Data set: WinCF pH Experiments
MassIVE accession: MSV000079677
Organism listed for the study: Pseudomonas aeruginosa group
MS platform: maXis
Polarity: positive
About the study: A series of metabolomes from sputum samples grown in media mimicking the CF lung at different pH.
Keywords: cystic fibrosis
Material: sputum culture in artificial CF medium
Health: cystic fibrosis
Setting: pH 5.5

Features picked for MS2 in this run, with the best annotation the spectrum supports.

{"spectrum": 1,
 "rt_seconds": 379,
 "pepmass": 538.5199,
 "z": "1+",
 "peaks": [[136.933, 0.18], [137.040, 0.09], [137.124, 0.12], [146.978, 0.12], [156.093, 0.11], [163.172, 0.11], [182.133, 0.11], [184.077, 0.10], [206.060, 0.14], [222.931, 0.10], [225.049, 0.13], [253.270, 0.10], [264.268, 1.00, "C18H34N+"], [264.308, 0.10], [280.277, 0.10], [282.279, 0.18, "C18H36NO+"], [283.286, 0.29], [284.288, 0.11], [297.986, 0.12], [300.176, 0.12], [344.209, 0.13], [371.259, 0.11], [378.231, 0.11], [412.148, 0.10], [412.984, 0.12], [432.196, 0.10], [499.178, 0.11], [520.488, 0.21]]}
ID: Cer 18:1;O2/16:0, C34H67NO3, [M+H]+; ceramide by its class-specific fragments.

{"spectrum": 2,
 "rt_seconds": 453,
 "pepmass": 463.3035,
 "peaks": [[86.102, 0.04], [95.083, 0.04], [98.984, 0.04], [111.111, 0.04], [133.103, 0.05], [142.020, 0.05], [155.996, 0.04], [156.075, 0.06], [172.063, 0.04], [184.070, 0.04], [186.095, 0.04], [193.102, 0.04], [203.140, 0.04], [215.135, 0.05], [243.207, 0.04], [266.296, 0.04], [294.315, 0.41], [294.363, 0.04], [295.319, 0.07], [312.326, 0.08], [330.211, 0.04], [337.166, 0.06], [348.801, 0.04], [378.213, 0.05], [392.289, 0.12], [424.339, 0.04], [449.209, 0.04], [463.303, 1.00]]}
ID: No annotation.

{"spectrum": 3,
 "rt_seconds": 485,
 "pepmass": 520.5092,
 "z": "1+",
 "peaks": [[93.064, 0.19], [109.098, 0.11], [124.088, 0.10], [140.062, 0.20], [155.009, 0.16], [164.070, 0.13], [165.159, 0.10], [184.077, 0.12], [186.065, 0.12], [210.126, 0.10], [251.167, 0.11], [264.266, 1.00, "C18H34N+"], [265.272, 0.29], [267.178, 0.14], [270.320, 0.13], [282.281, 0.18], [301.144, 0.13], [360.800, 0.14], [375.256, 0.11], [397.272, 0.12], [401.360, 0.10], [425.410, 0.11], [436.380, 0.10], [477.236, 0.12], [477.310, 0.15], [479.393, 0.11], [502.510, 0.10], [518.150, 0.14]]}
ID: ceramide; Cer 18:1;O2/16:0; C34H67NO3; [M+H-H2O]+. Double-bond positions are not determined.

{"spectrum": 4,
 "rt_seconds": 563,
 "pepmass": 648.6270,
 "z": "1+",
 "peaks": [[95.081, 0.07], [97.101, 0.07, "C7H13+"], [114.089, 0.06], [115.087, 0.06], [128.101, 0.06], [133.100, 0.06], [147.112, 0.06], [184.069, 0.08], [187.911, 0.06], [221.139, 0.06], [250.128, 0.07], [252.265, 0.17], [253.274, 0.05], [262.251, 0.06, "C18H32N+"], [263.129, 0.06], [264.226, 0.06], [264.268, 1.00, "C18H34N+"], [265.273, 0.36], [282.280, 0.30, "C18H36NO+"], [282.324, 0.08], [283.278, 0.07], [294.121, 0.05], [321.231, 0.06], [525.342, 0.06], [541.163, 0.08], [597.221, 0.09], [630.620, 0.08, "C42H80NO2+"], [646.625, 0.06]]}
ID: Fragments are those of a ceramide. Mass fits Cer 18:1;O2/24:1, C42H81NO3, as [M+H]+. Double-bond positions are not determined.

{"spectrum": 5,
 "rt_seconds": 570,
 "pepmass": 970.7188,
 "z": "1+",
 "peaks": [[101.070, 0.14], [129.062, 0.19], [135.115, 0.14], [138.052, 0.16], [145.047, 0.15], [184.072, 0.23], [262.253, 0.16, "C18H32N+"], [264.270, 0.51, "C18H34N+"], [266.153, 0.17, "C18H20NO+"], [282.284, 0.17], [301.234, 0.14], [319.150, 0.15], [433.328, 0.15, "C27H45O4+"], [449.137, 0.16], [545.432, 0.16], [575.509, 0.18], [610.595, 0.28, "C42H76NO+"], [611.593, 0.25, "C39H79O4+"], [628.602, 1.00, "C42H78NO2+"], [629.604, 0.67, "C39H81O5+"], [630.605, 0.23], [646.612, 0.29, "C42H80NO3+"], [725.560, 0.14, "C42H77O9+"], [834.608, 0.15], [849.704, 0.14, "C48H97O11+"], [952.711, 0.23, "C54H98NO12+"], [952.828, 0.14], [953.704, 0.29]]}
ID: C54H100NO13+; most likely C54H99NO13 as [M+H]+. No structure assigned. Estimated probability 0.90.

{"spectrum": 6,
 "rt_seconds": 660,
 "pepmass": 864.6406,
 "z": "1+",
 "peaks": [[54.007, 0.12], [132.101, 0.13, "C6H14NO2+"], [175.794, 0.10], [177.111, 0.09], [184.077, 0.17], [200.120, 0.12, "C14H16O+•"], [203.124, 0.09], [264.268, 0.19, "C18H34N+"], [266.279, 0.10], [268.008, 0.12, "C10H6NO8+"], [290.008, 0.12], [302.302, 0.11], [391.278, 0.09], [461.357, 0.09], [504.554, 0.10], [519.401, 0.19], [520.514, 0.13], [522.521, 0.82, "C34H68NO2+"], [523.526, 0.17], [540.532, 1.00, "C34H70NO3+"], [541.538, 0.30], [544.746, 0.10], [603.524, 0.12], [605.550, 0.13, "C39H73O4+"], [663.303, 0.11], [737.505, 0.11, "C38H73O13+"], [806.569, 0.11], [861.667, 0.09]]}
ID: C46H90NO13+; most likely C46H89NO13 as [M+H]+. No structure assigned. Likely class: Sphingolipids. Estimated probability 0.96.

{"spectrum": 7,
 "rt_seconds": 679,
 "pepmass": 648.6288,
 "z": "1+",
 "peaks": [[95.085, 0.09, "C7H11+"], [101.071, 0.10], [101.085, 0.09], [103.077, 0.10], [111.118, 0.08, "C8H15+"], [121.064, 0.09, "C8H9O+"], [153.077, 0.08], [183.122, 0.08], [223.154, 0.10], [227.180, 0.09, "C17H23+"], [241.150, 0.11], [251.170, 0.08], [252.273, 0.17], [253.268, 0.09], [257.211, 0.08, "C15H29O3+"], [262.254, 0.29, "C18H32N+"], [264.267, 1.00, "C18H34N+"], [264.321, 0.09], [265.271, 0.15], [282.280, 0.20, "C18H36NO+"], [283.287, 0.10], [292.299, 0.08, "C20H38N+"], [509.459, 0.15], [603.418, 0.10], [645.515, 0.10], [645.614, 0.09], [646.627, 0.16], [648.628, 0.12, "C42H82NO3+ (precursor)"]]}
ID: Level 3: Cer 18:1;O2/24:1 | C42H81NO3 | [M+H]+. Double-bond positions are not determined.

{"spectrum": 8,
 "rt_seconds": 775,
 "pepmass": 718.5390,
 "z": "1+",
 "peaks": [[81.067, 0.09], [95.080, 0.11], [109.100, 0.06, "C8H13+"], [111.112, 0.12], [113.130, 0.06], [133.065, 0.07, "C9H9O+"], [133.081, 0.06], [184.073, 0.93], [188.083, 0.07], [237.151, 0.07], [239.233, 0.06], [243.099, 0.06, "C8H20O6P+"], [244.042, 0.07], [265.253, 0.08, "C18H33O+"], [293.307, 0.08], [308.293, 0.09, "C20H38NO+"], [311.302, 0.06], [313.272, 0.12, "C19H37O3+"], [339.278, 0.06], [386.315, 0.06], [454.283, 0.08], [577.521, 1.00, "C37H69O4+"], [577.632, 0.08], [578.523, 0.52, "C33H73NO4P+"], [579.526, 0.11], [593.522, 0.06], [605.550, 0.11], [608.605, 0.06]]}
ID: Ion formula C39H77NO8P+; adduct and structure open. Estimated probability 0.99.

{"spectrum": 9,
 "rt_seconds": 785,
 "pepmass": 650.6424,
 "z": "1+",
 "peaks": [[58.937, 0.05], [101.075, 0.07], [124.090, 0.06], [130.097, 0.06], [132.099, 0.06], [149.136, 0.06], [157.177, 0.06], [160.051, 0.06], [236.245, 0.06], [252.270, 0.33], [264.269, 1.00, "C18H34N+"], [265.270, 0.31], [266.280, 0.06], [282.278, 0.22, "C18H36NO+"], [283.283, 0.16], [284.309, 0.06], [324.295, 0.06], [343.261, 0.05], [368.386, 0.07, "C24H50NO+"], [369.185, 0.06], [485.199, 0.07], [604.613, 0.06], [606.512, 0.06], [614.710, 0.05], [616.606, 0.10, "C41H78NO2+"], [632.634, 0.09, "C42H82NO2+"], [647.629, 0.06], [648.558, 0.07]]}
ID: Level 3: Cer 18:1;O2/24:0 | C42H83NO3 | [M+H]+.

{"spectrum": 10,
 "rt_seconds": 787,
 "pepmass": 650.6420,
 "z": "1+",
 "peaks": [[97.060, 0.06], [131.081, 0.06], [190.034, 0.07], [230.195, 0.07], [252.270, 0.15, "C17H34N+"], [264.268, 1.00, "C18H34N+"], [264.311, 0.12], [264.934, 0.08], [265.271, 0.24], [279.283, 0.06], [282.276, 0.26], [283.275, 0.13], [292.300, 0.06, "C20H38N+"], [349.346, 0.07, "C24H45O+"], [356.895, 0.06], [369.158, 0.06], [380.352, 0.06, "C24H46NO2+"], [424.450, 0.07, "C28H58NO+"], [509.458, 0.06], [523.507, 0.07, "C34H67O3+"], [629.554, 0.06], [630.607, 0.13], [632.632, 0.07, "C42H82NO2+"], [634.627, 0.07], [647.323, 0.07], [648.436, 0.06], [648.482, 0.07], [648.630, 0.09]]}
ID: ceramide; Cer 18:1;O2/24:0; C42H83NO3; [M+H]+. Double-bond positions are not determined.

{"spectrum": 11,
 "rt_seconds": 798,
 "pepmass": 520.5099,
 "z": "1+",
 "peaks": [[95.085, 0.15, "C7H11+"], [97.023, 0.14], [145.074, 0.12], [150.133, 0.11], [169.965, 0.16], [184.058, 0.14], [195.193, 0.10], [226.109, 0.13], [230.003, 0.11], [252.264, 0.14], [253.274, 0.12], [264.267, 1.00, "C18H34N+"], [265.273, 0.13], [268.011, 0.11], [270.310, 0.14], [282.314, 0.12, "C19H40N+"], [283.277, 0.12], [301.214, 0.12], [339.219, 0.13], [365.790, 0.12], [386.217, 0.12], [402.177, 0.12], [404.280, 0.12], [414.812, 0.11], [427.391, 0.11], [492.160, 0.12], [502.506, 0.12], [518.504, 0.11]]}
ID: [M+H-H2O]+ of Cer 18:1;O2/16:0, C34H67NO3 (rule-based lipid annotation). Double-bond positions are not determined.
